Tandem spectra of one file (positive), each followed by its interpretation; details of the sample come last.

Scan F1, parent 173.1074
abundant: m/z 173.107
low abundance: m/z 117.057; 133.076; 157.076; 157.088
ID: Ion formula C11H13N2+; adduct and structure open. (p = 0.99). tR 11.8 min.
Annotated peaks: 173.107 = precursor; 157.088 = C11H11N+•; 157.076 = C10H9N2+ loss of CH4; 133.076 = C8H9N2+ loss of C3H4; 117.057 = C8H7N+•

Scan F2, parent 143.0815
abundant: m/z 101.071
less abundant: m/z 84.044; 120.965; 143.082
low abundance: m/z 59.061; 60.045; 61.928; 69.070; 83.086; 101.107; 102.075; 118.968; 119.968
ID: C6H11N2O2+; most likely C6H10N2O2 as [M+H]+. No structure assigned. (p = 0.94). tR 11.8 min.
Annotated peaks: 143.082 = precursor; 101.071 = C4H9N2O+ loss of C2H2O; 84.044 = C4H6NO+ loss of C2H5NO; 60.045 = C2H6NO+ loss of C4H5NO
Ranked candidates for C6H10N2O2 [M+H]+: 0.22 N-[(Z)-2-acetamidoethenyl]acetamide, CC(=O)NC=CNC(C)=O; 0.09 CC(=O)N=C(C)NC(C)=O (in silico); 0.69 something else

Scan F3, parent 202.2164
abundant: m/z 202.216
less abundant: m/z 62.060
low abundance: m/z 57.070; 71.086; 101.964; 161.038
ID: Ion formula C12H28NO+; adduct and structure open. (p = 0.99). tR 4.3 min.
Annotated peaks: 202.216 = precursor; 71.086 = C5H11+ loss of C7H17NO; 62.060 = C2H8NO+ loss of C10H20; 57.070 = C4H9+ loss of C8H19NO
Ranked candidates for C12H27NO [M+H]+: 0.09 2-(7-methylnonoxy)ethanamine, CCC(C)CCCCCCOCCN; 0.04 2-(decan-2-ylamino)ethanol, CCCCCCCCC(C)NCCO; 0.87 something else

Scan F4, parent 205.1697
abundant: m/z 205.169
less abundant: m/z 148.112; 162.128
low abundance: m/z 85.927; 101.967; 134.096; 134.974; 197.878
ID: C13H21N2+; most likely C13H20N2 as [M+H]+. No structure assigned. (p = 0.93). tR 0.1 min.
Annotated peaks: 205.169 = precursor; 162.128 = C11H16N+ loss of C2H5N; 148.112 = C10H14N+ loss of C3H7N; 134.096 = C9H12N+ loss of C4H9N
Ranked candidates for C13H20N2 [M+H]+: 0.11 1-(2-phenylethyl)-1,4-diazepane, c1ccc(CCN2CCCNCC2)cc1; 0.89 something else

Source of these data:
Mass spectrometer: Q Exactive
Sample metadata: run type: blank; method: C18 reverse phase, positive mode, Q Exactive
Dataset: CMI - SEED - Cecum Metabolomics
Tags: rat, cecum, SEED, CMI
Accession: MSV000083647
